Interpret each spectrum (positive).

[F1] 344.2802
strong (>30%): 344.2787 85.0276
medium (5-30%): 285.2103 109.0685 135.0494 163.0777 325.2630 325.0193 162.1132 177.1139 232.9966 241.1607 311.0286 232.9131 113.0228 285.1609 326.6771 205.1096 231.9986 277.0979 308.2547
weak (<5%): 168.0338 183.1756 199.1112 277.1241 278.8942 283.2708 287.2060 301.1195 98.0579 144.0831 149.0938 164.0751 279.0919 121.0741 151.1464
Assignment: Ion formula C19H38NO4+; adduct and structure open. Likely class: Fatty Acyls. (p = 0.94). RT = 5.0 min.
Annotated peaks: 344.2787 precursor | 162.1132 C7H16NO3+ loss of C12H22O | 113.0228 C5H5O3+ | 85.0276 C4H5O2+

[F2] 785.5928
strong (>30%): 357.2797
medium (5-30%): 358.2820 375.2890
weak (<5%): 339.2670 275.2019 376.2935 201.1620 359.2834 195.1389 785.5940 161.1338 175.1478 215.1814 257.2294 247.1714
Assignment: Ion formula C48H81O8+; adduct and structure open. Likely class: Steroids and steroid derivatives. (p = 1.00). RT = 5.2 min.
Chance of each structure for C24H40O4 [2M+H]+: ChenoDeoxyCholic acid, CC(CCC(=O)O)C1CCC2C3C(O)CC4CC(O)CCC4(C)C3CCC12C: 0.30 | Hyodeoxycholic acid, CC(CCC(=O)O)C1CCC2C3CC(O)C4CC(O)CCC4(C)C3CCC12C: 0.06 | other: 0.64
Annotated peaks: 785.5940 precursor | 375.2890 C24H39O3+ | 357.2797 C24H37O2+

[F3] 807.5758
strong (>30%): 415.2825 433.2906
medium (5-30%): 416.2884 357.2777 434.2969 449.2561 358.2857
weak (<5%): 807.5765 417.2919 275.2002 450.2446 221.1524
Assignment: Ion formula C48H80NaO8+; adduct and structure open. Likely class: Steroids and steroid derivatives. (p = 1.00). RT = 5.2 min

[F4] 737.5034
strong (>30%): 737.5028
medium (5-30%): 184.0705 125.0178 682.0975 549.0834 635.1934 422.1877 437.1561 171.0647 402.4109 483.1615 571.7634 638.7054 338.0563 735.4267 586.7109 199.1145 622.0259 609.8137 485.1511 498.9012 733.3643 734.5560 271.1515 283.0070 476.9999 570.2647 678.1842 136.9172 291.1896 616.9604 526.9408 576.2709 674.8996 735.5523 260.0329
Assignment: Unassigned. RT = 5.4 min

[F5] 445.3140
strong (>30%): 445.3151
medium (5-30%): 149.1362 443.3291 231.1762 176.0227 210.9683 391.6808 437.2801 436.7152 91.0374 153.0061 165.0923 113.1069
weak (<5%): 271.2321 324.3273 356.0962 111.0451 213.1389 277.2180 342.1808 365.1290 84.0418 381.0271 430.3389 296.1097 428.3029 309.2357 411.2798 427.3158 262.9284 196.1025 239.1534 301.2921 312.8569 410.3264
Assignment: Not annotated. RT = 5.6 min

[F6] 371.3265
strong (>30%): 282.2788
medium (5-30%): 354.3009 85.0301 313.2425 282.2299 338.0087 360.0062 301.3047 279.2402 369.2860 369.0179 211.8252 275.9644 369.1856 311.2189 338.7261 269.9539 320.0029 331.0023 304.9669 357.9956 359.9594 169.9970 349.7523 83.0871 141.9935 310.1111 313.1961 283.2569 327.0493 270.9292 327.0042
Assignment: Ion formula C21H43N2O3+; adduct and structure open. (p = 0.94). RT = 5.7 min.
Annotated peaks: 354.3009 C21H40NO3+ loss of NH3 | 282.2788 C18H36NO+ loss of C3H7NO2

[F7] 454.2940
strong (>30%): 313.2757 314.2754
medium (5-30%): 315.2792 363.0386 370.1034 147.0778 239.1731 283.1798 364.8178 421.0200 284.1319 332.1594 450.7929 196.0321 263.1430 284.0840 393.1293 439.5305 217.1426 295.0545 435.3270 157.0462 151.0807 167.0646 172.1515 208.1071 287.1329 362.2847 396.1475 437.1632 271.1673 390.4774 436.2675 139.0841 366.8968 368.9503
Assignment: Lipid: LPE 16:0 (C21H44NO7P, [M+H]+). RT = 5.8 min.
Annotated peaks: 271.1673 C11H28O5P+ loss of C10H17NO2 | 217.1426 C11H21O4+

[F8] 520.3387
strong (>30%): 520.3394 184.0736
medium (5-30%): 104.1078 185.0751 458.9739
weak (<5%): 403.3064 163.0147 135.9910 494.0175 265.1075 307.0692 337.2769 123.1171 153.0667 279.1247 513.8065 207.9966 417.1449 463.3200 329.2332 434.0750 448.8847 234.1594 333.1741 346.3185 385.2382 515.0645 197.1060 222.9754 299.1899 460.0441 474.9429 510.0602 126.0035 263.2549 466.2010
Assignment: Level 3: LPC 18:2 | C26H50NO7P | [M+H]+. RT = 5.8 min.
Annotated peaks: 520.3394 precursor | 463.3200 C24H48O6P+ loss of C2H3NO | 184.0736 C5H15NO4P+ | 163.0147 C5H8O4P+ | 153.0667 C5H14O3P+ | 123.1171 C9H15+ | 104.1078 C5H14NO+

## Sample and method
Sample origin: Homo sapiens
Instrument: impact
Material: feces
Method: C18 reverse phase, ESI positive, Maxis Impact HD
Extract: ethanol-water (9:1)
Clinical group: healthy
Time: day 0
Project: Malawi Legume Study
